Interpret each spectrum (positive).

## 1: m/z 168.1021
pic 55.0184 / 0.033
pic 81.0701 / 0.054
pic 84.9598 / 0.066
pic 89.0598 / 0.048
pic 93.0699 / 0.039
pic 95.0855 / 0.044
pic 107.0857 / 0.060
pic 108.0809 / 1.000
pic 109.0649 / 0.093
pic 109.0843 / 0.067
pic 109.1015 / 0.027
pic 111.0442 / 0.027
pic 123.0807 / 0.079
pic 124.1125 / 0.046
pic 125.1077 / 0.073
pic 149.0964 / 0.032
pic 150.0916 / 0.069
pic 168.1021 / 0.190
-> Main product ions: 150.0916 C9H12NO+, 123.0807 C8H11O+, 109.0649 C7H9O+, 108.0809 C7H10N+. Composition C9H14NO2+; not identified further. Retention time: 3.1 min.

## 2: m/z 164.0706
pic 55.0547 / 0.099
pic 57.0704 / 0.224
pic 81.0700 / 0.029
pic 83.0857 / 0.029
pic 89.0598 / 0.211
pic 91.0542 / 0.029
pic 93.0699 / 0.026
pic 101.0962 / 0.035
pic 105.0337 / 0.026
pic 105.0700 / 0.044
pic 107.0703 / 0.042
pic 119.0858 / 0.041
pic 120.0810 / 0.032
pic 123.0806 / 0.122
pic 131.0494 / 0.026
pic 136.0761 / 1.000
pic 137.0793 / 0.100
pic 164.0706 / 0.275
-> Fragment formulas: 136.0761 C8H10NO+, 55.0547 C4H7+. Composition C9H10NO2+; not identified further. Retention time: 2.9 min.

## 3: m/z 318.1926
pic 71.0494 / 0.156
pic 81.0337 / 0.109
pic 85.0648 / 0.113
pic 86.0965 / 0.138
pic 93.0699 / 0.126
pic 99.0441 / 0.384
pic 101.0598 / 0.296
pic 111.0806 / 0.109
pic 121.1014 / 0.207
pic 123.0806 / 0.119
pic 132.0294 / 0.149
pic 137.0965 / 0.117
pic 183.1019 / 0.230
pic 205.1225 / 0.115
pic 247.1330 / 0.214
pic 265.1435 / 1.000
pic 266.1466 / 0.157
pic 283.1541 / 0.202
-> Fragments: 265.1435 C15H21O4+, 101.0598 C5H9O2+, 99.0441 C5H7O2+. Likely formula C15H24O6 ([M+NH4]+, ion C15H28NO6+). Retention time: 2.7 min.

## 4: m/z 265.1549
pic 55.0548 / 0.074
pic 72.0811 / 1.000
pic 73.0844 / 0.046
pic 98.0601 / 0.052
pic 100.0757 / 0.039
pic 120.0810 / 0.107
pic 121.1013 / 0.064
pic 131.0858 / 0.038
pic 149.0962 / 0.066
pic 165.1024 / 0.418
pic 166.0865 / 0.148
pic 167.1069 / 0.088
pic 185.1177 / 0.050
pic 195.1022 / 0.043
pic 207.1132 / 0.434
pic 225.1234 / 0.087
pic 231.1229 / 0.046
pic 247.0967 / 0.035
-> Assigned ions: 207.1132 C11H15N2O2+, 72.0811 C4H10N+. Composition C14H21N2O3+; not identified further. Likely class: Carboxylic acids and derivatives. Retention time: 2.7 min.

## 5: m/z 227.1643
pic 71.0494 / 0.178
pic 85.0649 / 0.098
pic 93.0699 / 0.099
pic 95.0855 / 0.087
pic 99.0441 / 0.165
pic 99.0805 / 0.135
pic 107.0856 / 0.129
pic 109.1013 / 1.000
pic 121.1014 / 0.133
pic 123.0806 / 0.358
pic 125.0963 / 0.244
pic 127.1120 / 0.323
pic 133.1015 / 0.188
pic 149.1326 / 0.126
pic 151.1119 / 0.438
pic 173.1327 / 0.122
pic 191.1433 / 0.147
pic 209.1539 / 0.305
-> Fragments: 151.1119 C10H15O+, 109.1013 C8H13+. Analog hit: 7-methylidene-10-oxo-4-propan-2-ylundec-5-enoic acid | C=C(C=CC(CCC(=O)O)C(C)C)CCC(C)=O | [M+H]+ | delta -26.0157 | -C2H2. Ion C13H23O3+, neutral C13H22O3. The formula is firmer than the structure. Retention time: 2.9 min.

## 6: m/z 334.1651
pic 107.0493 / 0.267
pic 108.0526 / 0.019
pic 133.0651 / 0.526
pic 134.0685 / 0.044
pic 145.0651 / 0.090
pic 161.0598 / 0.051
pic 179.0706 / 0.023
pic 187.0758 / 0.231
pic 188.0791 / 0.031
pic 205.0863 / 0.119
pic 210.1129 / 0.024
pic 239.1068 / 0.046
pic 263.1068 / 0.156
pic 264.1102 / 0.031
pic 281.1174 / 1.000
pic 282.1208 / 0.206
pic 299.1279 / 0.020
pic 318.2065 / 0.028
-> Assigned ions: 281.1174 C18H17O3+, 263.1068 C18H15O2+, 205.0863 C12H13O3+, 187.0758 C12H11O2+, 133.0651 C9H9O+, 107.0493 C7H7O+. Likely formula C18H20O5 ([M+NH4]+, ion C18H24NO5+). Retention time: 3.0 min.

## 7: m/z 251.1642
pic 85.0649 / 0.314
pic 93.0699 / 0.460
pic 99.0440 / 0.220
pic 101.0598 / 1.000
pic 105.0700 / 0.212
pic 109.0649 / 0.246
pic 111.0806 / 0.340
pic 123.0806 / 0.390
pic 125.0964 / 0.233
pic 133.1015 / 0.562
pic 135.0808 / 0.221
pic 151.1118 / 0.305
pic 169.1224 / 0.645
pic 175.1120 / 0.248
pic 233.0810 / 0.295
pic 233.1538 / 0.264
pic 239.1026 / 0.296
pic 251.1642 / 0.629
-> Fragment formulas: 169.1224 C10H17O2+, 133.1015 C10H13+, 101.0598 C5H9O2+, 93.0699 C7H9+. Composition C15H23O3+; not identified further. Retention time: 2.9 min.

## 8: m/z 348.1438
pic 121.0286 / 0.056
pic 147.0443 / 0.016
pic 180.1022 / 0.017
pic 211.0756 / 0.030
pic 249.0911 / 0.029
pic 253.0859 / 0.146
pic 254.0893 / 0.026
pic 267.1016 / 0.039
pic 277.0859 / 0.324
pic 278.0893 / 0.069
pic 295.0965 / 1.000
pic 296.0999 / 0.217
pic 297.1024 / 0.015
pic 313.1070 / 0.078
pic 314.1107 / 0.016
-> Fragments: 295.0965 C18H15O4+, 277.0859 C18H13O3+, 253.0859 C16H13O3+. Likely formula C18H18O6 ([M+NH4]+, ion C18H22NO6+). Retention time: 3.0 min.
Ranked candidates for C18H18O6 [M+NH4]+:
- 0.09 O=C(O)CCc1ccc(Oc2cc(CCC(=O)O)ccc2O)cc1
- 0.08 O=C(O)CCc1ccc(O)c(-c2cc(CCC(=O)O)ccc2O)c1
- 0.03 O=C(O)CC(c1cccc(O)c1)C(CC(=O)O)c1cccc(O)c1 (in silico)
- 0.80 other

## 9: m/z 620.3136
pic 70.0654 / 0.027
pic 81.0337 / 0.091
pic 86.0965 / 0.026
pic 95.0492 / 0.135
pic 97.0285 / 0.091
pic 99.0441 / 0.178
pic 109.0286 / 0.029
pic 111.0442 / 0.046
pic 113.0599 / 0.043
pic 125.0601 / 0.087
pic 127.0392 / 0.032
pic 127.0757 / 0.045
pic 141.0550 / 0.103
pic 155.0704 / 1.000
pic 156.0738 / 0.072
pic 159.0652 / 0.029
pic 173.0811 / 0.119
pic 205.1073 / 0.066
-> Peaks explained: 155.0704 C8H11O3+, 99.0441 C5H7O2+, 95.0492 C6H7O+. Likely formula C25H46O16 ([M+NH4]+, ion C25H50NO16+). Likely class: Organooxygen compounds. Retention time: 2.7 min.
Ranked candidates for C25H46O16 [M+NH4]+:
- 0.04 COCC1OC(OC2C(COC)OC(OC)C(OC)C2OC)C(OC)C(OC)C1OC1OC(CO)C(O)C(O)C1O
- 0.04 COCC1OC(CO)C(OCC2OC(CO)C(COCC3OC(CO)C(COC)C(O)C3O)C(O)C2O)C(O)C1O
- 0.03 COCC1OC(O)C(OC)C(OC)C1OC1OC(COC)C(OC2OC(CO)C(O)C(OC)C2O)C(OC)C1OC (in silico)
- 0.89 other

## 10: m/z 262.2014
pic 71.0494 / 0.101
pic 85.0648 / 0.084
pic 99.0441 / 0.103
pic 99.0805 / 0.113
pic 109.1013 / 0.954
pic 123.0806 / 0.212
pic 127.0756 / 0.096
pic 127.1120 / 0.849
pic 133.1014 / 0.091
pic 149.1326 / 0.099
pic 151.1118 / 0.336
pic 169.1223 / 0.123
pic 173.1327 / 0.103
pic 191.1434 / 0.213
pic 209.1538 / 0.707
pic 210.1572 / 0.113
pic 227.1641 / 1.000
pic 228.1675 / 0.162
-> Main product ions: 227.1641 C13H23O3+, 209.1538 C13H21O2+, 191.1434 C13H19O+, 151.1118 C10H15O+, 127.1120 C8H15O+, 109.1013 C8H13+. Likely formula C13H24O4 ([M+NH4]+, ion C13H28NO4+). Retention time: 2.8 min.
Ranked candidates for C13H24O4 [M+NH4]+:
- 0.11 CC(=O)CCC(O)C1(C)CCC(C(C)(C)O)O1
- 0.89 other

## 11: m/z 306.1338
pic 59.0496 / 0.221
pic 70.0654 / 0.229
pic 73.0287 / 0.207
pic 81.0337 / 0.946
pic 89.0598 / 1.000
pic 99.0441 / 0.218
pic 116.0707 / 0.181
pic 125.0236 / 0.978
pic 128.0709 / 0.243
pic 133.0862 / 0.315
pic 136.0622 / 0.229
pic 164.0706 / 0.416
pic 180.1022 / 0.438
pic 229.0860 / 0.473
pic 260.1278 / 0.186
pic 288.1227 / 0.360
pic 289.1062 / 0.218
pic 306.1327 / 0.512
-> Peaks explained: 229.0860 C14H13O3+, 180.1022 C10H14NO2+, 164.0706 C9H10NO2+, 125.0236 C6H5O3+, 89.0598 C4H9O2+, 81.0337 C5H5O+. Composition C16H20NO5+; not identified further. Retention time: 2.7 min.

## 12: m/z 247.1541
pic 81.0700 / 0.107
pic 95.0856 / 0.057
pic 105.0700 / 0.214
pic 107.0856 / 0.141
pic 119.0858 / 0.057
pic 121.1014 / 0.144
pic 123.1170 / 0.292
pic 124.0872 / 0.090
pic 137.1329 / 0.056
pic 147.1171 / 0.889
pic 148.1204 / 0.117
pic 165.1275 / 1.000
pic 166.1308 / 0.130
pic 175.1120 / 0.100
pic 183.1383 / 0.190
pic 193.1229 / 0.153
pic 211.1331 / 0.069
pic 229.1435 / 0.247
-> Fragment formulas: 165.1275 C11H17O+, 147.1171 C11H15+, 123.1170 C9H15+. Likely formula C12H22O5 ([M+H]+, ion C12H23O5+). Retention time: 3.0 min.
Ranked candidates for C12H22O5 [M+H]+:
- 0.30 3-hydroxydodecanedioic acid, O=C(O)CCCCCCCCC(O)CC(=O)O
- 0.08 6-hydroxydodecanedioic acid, O=C(O)CCCCCC(O)CCCCC(=O)O
- 0.05 5-hydroxydodecanedioic acid, O=C(O)CCCCCCC(O)CCCC(=O)O
- 0.57 other

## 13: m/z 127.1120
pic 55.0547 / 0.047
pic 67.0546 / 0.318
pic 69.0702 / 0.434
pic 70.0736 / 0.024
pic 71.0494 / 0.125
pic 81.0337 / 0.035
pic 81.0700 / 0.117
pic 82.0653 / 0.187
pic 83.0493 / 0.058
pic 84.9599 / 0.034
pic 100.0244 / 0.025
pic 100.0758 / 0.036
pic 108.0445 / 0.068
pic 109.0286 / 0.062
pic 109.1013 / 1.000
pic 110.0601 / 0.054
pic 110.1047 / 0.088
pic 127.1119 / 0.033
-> Main product ions: 109.1013 C8H13+, 83.0493 C5H7O+, 81.0700 C6H9+, 71.0494 C4H7O+, 69.0702 C5H9+, 67.0546 C5H7+. Composition C8H15O+; not identified further. Retention time: 2.8 min.
Ranked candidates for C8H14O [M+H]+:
- 0.17 sulcatone, CC(=O)CCC=C(C)C
- 0.05 5-Octen-2-one, CCC=CCCC(C)=O
- 0.05 5-Methyl-5-hepten-2-one, CC=C(C)CCC(C)=O
- 0.73 other

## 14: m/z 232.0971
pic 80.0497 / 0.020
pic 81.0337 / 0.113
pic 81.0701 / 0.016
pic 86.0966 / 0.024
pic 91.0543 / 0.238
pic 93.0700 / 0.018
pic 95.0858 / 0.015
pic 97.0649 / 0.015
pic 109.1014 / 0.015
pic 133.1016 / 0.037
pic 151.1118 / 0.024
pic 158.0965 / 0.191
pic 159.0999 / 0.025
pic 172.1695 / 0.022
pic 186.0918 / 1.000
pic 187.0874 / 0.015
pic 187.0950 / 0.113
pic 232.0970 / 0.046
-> Fragments: 186.0918 C12H12NO+, 158.0965 C11H12N+, 91.0543 C7H7+. Likely formula C13H13NO3 ([M+H]+, ion C13H14NO3+). Retention time: 3.1 min.

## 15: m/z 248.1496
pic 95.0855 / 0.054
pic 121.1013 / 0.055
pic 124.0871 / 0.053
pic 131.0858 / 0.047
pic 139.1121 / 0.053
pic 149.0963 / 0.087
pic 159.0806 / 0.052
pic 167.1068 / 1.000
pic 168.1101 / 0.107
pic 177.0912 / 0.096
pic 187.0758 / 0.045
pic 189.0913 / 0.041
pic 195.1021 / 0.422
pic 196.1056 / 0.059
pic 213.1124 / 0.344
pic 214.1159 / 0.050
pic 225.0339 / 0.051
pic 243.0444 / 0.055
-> Peaks explained: 213.1124 C11H17O4+, 195.1021 C11H15O3+, 177.0912 C11H13O2+, 167.1068 C10H15O2+, 149.0963 C10H13O+, 121.1013 C9H13+. Likely formula C11H18O5 ([M+NH4]+, ion C11H22NO5+). Retention time: 2.9 min.
Ranked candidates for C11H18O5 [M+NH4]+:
- 0.13 4-oxoundecanedioic acid, O=C(O)CCCCCCC(=O)CCC(=O)O (in silico)
- 0.04 6-oxoundecanedioic acid, O=C(O)CCCCC(=O)CCCCC(=O)O
- 0.03 5-oxoundecanedioic acid, O=C(O)CCCCCC(=O)CCCC(=O)O
- 0.80 other

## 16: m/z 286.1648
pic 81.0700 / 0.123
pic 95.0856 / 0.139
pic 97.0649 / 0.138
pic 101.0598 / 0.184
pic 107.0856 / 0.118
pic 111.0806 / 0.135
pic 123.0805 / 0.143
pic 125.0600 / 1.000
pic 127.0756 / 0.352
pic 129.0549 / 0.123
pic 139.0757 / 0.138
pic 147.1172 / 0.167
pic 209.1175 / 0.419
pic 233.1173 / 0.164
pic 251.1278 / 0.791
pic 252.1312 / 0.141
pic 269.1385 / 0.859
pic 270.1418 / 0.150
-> Fragments: 269.1385 C14H21O5+, 251.1278 C14H19O4+, 209.1175 C12H17O3+, 125.0600 C7H9O2+. Composition C14H24NO5+; not identified further. Retention time: 3.0 min.

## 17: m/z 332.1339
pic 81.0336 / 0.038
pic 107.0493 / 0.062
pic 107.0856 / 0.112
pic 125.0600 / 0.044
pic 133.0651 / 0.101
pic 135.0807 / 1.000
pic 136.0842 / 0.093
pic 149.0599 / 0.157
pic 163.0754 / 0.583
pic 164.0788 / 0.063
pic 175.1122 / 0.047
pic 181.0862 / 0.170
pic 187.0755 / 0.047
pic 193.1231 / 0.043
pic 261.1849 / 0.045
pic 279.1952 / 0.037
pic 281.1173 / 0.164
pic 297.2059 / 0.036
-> Fragments: 181.0862 C10H13O3+, 163.0754 C10H11O2+, 149.0599 C9H9O2+, 135.0807 C9H11O+, 133.0651 C9H9O+, 107.0856 C8H11+. Composition C14H22NO8+; not identified further. Retention time: 3.1 min.

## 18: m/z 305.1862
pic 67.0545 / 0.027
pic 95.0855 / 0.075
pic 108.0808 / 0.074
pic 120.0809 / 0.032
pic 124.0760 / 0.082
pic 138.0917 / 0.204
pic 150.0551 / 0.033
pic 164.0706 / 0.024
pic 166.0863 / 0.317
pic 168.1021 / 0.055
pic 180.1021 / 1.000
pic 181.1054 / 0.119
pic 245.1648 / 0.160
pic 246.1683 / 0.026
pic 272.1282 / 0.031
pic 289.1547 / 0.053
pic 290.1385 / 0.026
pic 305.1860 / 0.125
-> Main product ions: 180.1021 C10H14NO2+, 166.0863 C9H12NO2+. Composition C17H25N2O3+; not identified further. Retention time: 3.2 min.

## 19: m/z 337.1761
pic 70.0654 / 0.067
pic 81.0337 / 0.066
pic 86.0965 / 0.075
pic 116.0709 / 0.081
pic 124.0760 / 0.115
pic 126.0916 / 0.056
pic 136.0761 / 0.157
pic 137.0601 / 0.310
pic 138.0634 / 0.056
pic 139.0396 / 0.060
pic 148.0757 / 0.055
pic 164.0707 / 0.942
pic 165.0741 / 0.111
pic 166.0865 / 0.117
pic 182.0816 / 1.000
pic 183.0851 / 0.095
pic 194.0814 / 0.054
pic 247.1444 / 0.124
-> Fragments: 182.0816 C9H12NO3+, 164.0707 C9H10NO2+. Likely formula C17H24N2O5 ([M+H]+, ion C17H25N2O5+). Retention time: 2.9 min.

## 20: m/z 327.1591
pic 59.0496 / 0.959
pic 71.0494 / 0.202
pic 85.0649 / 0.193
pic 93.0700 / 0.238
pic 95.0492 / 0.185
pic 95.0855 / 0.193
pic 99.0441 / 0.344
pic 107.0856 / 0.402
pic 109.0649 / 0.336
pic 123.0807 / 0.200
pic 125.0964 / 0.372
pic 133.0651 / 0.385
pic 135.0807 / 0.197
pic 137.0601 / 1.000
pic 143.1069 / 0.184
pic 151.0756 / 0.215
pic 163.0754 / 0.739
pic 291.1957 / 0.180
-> Assigned ions: 163.0754 C10H11O2+, 137.0601 C8H9O2+, 59.0496 C3H7O+. Best ion formula, uncertain: C20H23O4+. Retention time: 3.1 min.

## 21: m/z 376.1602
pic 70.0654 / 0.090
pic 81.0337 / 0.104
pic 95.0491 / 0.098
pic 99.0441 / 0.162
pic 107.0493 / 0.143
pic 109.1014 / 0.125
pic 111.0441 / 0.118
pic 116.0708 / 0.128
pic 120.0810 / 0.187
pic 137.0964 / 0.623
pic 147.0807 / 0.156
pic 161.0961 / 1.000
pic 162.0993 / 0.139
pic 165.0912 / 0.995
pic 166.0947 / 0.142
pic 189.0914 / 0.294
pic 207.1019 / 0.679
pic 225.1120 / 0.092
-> Composition C16H26NO9+; not identified further. Retention time: 3.0 min.

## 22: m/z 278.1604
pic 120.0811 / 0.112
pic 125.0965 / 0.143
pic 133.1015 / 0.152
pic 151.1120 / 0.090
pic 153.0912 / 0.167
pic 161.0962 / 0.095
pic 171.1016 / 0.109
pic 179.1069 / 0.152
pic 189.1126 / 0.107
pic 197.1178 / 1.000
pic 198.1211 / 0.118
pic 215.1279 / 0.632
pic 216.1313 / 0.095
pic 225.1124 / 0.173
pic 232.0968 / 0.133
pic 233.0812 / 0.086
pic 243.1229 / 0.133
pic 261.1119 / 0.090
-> Assigned ions: 215.1279 C11H19O4+, 197.1178 C11H17O3+. Likely formula C12H20O6 ([M+NH4]+, ion C12H24NO6+). Retention time: 2.9 min.
Ranked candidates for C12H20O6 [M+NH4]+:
- 0.14 O=C(O)CCCCCCCC(=O)CC(O)C(=O)O (in silico)
- 0.09 8-[(2S,4S)-2,4-dihydroxy-3-oxooxolan-2-yl]octanoic acid, O=C(O)CCCCCCCC1(O)OCC(O)C1=O
- 0.77 other

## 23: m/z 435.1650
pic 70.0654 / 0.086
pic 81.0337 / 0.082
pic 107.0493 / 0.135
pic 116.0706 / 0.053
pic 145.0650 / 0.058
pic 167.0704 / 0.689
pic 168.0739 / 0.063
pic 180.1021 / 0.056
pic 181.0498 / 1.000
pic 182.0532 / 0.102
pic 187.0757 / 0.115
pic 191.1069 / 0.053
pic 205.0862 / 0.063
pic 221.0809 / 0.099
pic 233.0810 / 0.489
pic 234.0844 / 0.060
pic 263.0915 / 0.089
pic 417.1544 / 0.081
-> Main product ions: 181.0498 C9H9O4+, 167.0704 C9H11O3+. Likely formula C22H26O9 ([M+H]+, ion C22H27O9+). Likely class: Furanoid lignans. Retention time: 3.1 min.
Ranked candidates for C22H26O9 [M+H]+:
- 0.45 Ciwujiatone, COc1cc(C(=O)C2COC(c3cc(OC)c(O)c(OC)c3)C2CO)cc(OC)c1O
- 0.03 COc1cc(C2OCC3C2COC3(O)c2cc(OC)c(O)c(OC)c2)cc(OC)c1O (in silico)
- 0.52 other

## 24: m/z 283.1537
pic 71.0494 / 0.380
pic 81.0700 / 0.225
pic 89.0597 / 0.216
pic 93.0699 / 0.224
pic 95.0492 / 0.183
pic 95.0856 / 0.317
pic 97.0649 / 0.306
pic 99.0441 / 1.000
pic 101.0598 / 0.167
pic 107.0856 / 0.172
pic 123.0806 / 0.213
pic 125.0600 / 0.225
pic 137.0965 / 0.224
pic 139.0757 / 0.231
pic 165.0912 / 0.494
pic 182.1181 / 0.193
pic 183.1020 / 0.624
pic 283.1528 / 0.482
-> Assigned ions: 183.1020 C10H15O3+, 165.0912 C10H13O2+, 99.0441 C5H7O2+. Composition C15H23O5+; not identified further. Retention time: 3.0 min.

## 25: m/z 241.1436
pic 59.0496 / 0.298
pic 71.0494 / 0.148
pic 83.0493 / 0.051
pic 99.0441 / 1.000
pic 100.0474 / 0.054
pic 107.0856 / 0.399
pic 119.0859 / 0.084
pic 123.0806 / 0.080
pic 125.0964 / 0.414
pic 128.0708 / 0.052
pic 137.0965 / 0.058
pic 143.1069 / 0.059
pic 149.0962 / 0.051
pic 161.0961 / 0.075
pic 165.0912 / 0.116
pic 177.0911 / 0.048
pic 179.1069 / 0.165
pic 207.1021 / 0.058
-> Fragment formulas: 125.0964 C8H13O+, 107.0856 C8H11+, 99.0441 C5H7O2+. Composition C13H21O4+; not identified further. Retention time: 2.7 min.

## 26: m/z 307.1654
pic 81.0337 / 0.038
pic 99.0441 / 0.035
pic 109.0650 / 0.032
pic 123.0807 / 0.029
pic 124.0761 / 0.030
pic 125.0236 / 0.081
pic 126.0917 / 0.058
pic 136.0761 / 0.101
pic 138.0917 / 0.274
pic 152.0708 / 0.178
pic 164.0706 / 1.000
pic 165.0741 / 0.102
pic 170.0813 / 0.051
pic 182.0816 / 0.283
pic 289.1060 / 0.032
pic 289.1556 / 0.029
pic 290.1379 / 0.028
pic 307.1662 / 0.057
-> Composition C16H23N2O4+; not identified further. Retention time: 2.8 min.

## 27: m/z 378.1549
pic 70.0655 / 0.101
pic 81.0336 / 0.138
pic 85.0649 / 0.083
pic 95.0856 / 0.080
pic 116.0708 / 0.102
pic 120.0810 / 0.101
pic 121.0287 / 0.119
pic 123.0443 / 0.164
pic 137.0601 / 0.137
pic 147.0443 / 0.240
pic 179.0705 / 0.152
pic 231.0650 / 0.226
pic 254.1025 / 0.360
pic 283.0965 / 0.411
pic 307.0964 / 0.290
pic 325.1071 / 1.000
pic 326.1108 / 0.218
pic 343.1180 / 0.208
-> Assigned ions: 325.1071 C19H17O5+, 307.0964 C19H15O4+, 283.0965 C17H15O4+, 254.1025 C12H16NO5+. Composition C19H24NO7+; not identified further. Retention time: 3.2 min.

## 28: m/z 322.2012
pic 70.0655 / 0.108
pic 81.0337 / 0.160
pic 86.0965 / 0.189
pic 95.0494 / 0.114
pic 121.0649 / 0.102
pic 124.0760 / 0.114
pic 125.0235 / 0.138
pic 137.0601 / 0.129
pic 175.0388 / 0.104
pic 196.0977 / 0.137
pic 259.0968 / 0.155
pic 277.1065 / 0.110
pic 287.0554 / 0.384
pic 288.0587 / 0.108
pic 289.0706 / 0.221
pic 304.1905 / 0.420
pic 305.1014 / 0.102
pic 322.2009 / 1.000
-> Fragment formulas: 304.1905 C18H26NO3+, 196.0977 C10H14NO3+, 137.0601 C8H9O2+, 125.0235 C6H5O3+, 86.0965 C5H12N+, 81.0337 C5H5O+. Composition C18H28NO4+; not identified further. Retention time: 2.9 min.

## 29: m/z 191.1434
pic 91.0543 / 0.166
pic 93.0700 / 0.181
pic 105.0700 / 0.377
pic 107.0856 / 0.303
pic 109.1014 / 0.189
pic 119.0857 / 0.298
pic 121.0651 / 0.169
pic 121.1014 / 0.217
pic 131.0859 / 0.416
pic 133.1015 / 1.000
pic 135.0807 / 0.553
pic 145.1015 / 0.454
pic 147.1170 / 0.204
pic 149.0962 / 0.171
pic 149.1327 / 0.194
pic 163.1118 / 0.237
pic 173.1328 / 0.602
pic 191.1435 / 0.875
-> Peaks explained: 173.1328 C13H17+, 145.1015 C11H13+, 135.0807 C9H11O+, 133.1015 C10H13+. Composition C13H19O+; not identified further. Retention time: 2.8 min.

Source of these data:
Organism or sample type: Homo sapiens
Acquired on: Q Exactive
Study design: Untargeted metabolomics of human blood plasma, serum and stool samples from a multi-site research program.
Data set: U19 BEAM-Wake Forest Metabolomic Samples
